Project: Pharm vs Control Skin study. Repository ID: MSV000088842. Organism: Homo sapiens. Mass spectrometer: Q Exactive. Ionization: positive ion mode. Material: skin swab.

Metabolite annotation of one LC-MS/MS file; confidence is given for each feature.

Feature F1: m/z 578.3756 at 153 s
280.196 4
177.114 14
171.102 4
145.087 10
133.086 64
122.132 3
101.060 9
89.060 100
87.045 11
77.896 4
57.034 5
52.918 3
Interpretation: Likely formula C25H52O13 ([M+NH4]+, ion C25H56NO13+).
Chance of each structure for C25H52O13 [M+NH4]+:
- COCCOCCOCCOCCOCCOCCOCCOCCOCCOCCOCCOCCO 0.19
- CC(O)COCCOCCOCCOCCOCCOCCOCCOCCOCCOCCOCCO 0.11
- none of these 0.70

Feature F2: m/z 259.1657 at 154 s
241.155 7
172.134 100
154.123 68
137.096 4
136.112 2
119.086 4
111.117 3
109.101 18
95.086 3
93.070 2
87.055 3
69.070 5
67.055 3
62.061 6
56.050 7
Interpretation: Ion formula C12H23N2O4+; adduct and structure open.

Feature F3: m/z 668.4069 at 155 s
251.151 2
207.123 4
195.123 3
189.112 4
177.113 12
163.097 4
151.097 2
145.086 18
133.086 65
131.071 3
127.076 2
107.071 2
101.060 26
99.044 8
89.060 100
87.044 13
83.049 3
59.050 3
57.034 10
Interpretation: Likely formula C28H58O16 ([M+NH4]+, ion C28H62NO16+).

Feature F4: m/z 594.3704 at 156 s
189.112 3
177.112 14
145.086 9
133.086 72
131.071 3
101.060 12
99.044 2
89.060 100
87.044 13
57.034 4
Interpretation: Likely formula C25H52O14 ([M+NH4]+, ion C25H56NO14+). Class: Glycerolipids.
Chance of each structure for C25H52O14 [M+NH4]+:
- OCCOCCOCCOCCOCCOCCOCC(O)COCCOCCOCCOCCOCCO (in silico) 0.07
- OCCOCCOCCOCCOCCOCCOCCOCCOCCOCCOCCOCC(O)CO (in silico) 0.05
- COC(O)COCCOCCOCCOCCOCCOCCOCCOCCOCCOCCOCCO 0.04
- OCCOCCOCCOCCOCCOCCOCCOCC(O)COCCOCCOCCOCCO (in silico) 0.03
- none of these 0.81

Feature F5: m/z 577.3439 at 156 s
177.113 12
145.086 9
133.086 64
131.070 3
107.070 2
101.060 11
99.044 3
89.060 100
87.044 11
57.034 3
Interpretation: Ion formula C25H53O14+; adduct and structure open.

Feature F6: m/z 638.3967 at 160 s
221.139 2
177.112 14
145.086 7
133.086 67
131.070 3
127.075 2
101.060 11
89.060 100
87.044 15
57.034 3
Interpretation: Likely formula C27H56O15 ([M+NH4]+, ion C27H60NO15+). Class: Glycerolipids.
Chance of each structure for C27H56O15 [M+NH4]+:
- OCCOCCOCCOCCOCCOCCOCCOCCOCCOCCOCCOCOCCOCCO 0.11
- OCCOCCOCCOCCOCCOCCOCC(O)COCCOCCOCCOCCOCCOCCO (in silico) 0.10
- none of these 0.79

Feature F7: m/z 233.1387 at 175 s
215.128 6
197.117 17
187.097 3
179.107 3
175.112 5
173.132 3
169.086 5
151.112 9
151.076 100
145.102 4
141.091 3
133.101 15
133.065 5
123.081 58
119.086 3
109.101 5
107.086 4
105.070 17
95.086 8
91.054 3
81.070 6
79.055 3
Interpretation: Likely formula C11H20O5 ([M+H]+, ion C11H21O5+).

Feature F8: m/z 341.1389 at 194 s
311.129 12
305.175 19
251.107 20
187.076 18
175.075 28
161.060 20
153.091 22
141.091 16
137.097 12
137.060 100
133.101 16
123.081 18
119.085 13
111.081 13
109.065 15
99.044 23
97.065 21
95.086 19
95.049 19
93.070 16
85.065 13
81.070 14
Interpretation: Ion formula probably C20H21O5+.

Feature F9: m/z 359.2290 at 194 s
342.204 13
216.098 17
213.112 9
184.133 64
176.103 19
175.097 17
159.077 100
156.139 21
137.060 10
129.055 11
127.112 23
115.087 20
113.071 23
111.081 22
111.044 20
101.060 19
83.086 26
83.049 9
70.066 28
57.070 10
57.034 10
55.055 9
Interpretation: Ion formula probably C16H31N4O5+. Class: Carboxylic acids and derivatives.

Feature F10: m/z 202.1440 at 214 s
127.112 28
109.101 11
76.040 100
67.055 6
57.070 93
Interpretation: [M+H]+, C10H19NO3, CCCCCCCC(O)=NCC(=O)O, Capryloylglycine [level 2]. (Carboxylic acids and derivatives)

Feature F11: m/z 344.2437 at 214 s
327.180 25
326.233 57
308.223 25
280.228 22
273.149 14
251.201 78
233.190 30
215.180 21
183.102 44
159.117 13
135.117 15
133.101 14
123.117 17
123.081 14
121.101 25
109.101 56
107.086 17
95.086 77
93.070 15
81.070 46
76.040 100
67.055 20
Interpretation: Likely formula C18H33NO5 ([M+H]+, ion C18H34NO5+). Class: Carboxylic acids and derivatives.
Chance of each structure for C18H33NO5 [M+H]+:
- O=C(O)CNC(=O)CCCCCCCCC(=O)CCCCCCO (in silico) 0.09
- 16-(carboxymethylamino)-16-oxohexadecanoic acid, O=C(O)CCCCCCCCCCCCCCC(=O)NCC(=O)O (in silico) 0.03
- none of these 0.88

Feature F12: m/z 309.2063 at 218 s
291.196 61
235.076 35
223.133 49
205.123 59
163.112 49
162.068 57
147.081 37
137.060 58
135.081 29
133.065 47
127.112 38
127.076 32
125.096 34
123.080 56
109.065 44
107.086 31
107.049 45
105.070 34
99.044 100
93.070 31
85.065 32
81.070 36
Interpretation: Unknown.
